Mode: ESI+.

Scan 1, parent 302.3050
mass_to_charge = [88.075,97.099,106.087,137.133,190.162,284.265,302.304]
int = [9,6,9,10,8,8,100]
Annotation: Ion formula C18H40NO2+; adduct and structure open. Estimated probability 0.98. Elutes at 4.4 min.
Peaks: 88.075: C4H10NO+; 106.087: C4H12NO2+; 137.133: C10H17+; 302.304: C18H40NO2+ precursor
Possible structures for C18H36O2 [M+NH4]+ (probability): stearic acid, CCCCCCCCCCCCCCCCCC(=O)O, p=30%; not listed, p=70%

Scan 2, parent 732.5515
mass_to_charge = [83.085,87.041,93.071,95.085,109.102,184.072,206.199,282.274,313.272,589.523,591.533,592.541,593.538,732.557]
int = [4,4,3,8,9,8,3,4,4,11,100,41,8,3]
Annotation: Ion formula C40H79NO8P+; adduct and structure open. Likely class: Glycerophospholipids. Estimated probability 1.00. Elutes at 6.3 min.
Peaks: 83.085: C6H11+; 95.085: C7H11+; 184.072: C5H15NO4P+; 591.533: C38H71O4+; 592.541: C34H75NO4P+; 732.557: C40H79NO8P+ precursor

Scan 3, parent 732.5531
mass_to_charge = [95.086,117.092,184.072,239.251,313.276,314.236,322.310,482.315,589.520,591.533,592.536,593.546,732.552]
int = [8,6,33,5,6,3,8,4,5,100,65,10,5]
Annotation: Ion formula C40H79NO8P+; adduct and structure open. Likely class: Glycerophospholipids. Estimated probability 1.00. Elutes at 7.0 min.
Peaks: 95.086: C7H11+; 117.092: C6H13O2+; 184.072: C5H15NO4P+; 322.310: C21H40NO+; 589.520: C38H69O4+; 591.533: C38H71O4+; 732.552: C40H79NO8P+ precursor

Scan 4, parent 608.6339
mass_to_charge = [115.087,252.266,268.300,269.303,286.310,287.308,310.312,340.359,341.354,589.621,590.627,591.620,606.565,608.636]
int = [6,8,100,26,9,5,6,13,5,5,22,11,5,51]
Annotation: Ion C40H82NO2+, likely [M+H]+ of C40H81NO2; structure open. Estimated probability 0.92. Elutes at 8.6 min.
Peaks: 268.300: C18H38N+; 286.310: C18H40NO+; 310.312: C20H40NO+; 340.359: C22H46NO+; 590.627: C40H80NO+; 608.636: C40H82NO2+ precursor
Possible structures for C40H81NO2 [M+H]+ (probability): N-[(2S,3R)-3-hydroxyoctadecan-2-yl]docosanamide, CCCCCCCCCCCCCCCCCCCCCC(=O)NC(C)C(O)CCCCCCCCCCCCCCC, p=21%; CCCCCCCCCCCCCCCCCCCCCC(=O)NC(CO)CCCCCCCCCCCCCCCC (in silico), p=3%; not listed, p=76%

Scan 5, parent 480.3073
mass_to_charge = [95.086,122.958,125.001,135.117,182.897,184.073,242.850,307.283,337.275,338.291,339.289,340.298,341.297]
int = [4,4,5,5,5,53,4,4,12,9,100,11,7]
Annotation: Ion formula C23H47NO7P+; adduct and structure open. Likely class: Glycerophospholipids. Estimated probability 1.00. Elutes at 10.1 min.
Peaks: 95.086: C7H11+; 125.001: C2H6O4P+; 135.117: C10H15+; 184.073: C5H15NO4P+; 337.275: C21H37O3+; 339.289: C21H39O3+

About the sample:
Instrument: maXis
Study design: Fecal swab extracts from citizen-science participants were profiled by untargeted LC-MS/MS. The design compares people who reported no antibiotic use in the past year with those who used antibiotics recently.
Sample metadata: run type: blank; method: RP C18 LC-MS/MS positive, maXis qTOF
Data set: AMG 500 antibiotics 09222016
Accession: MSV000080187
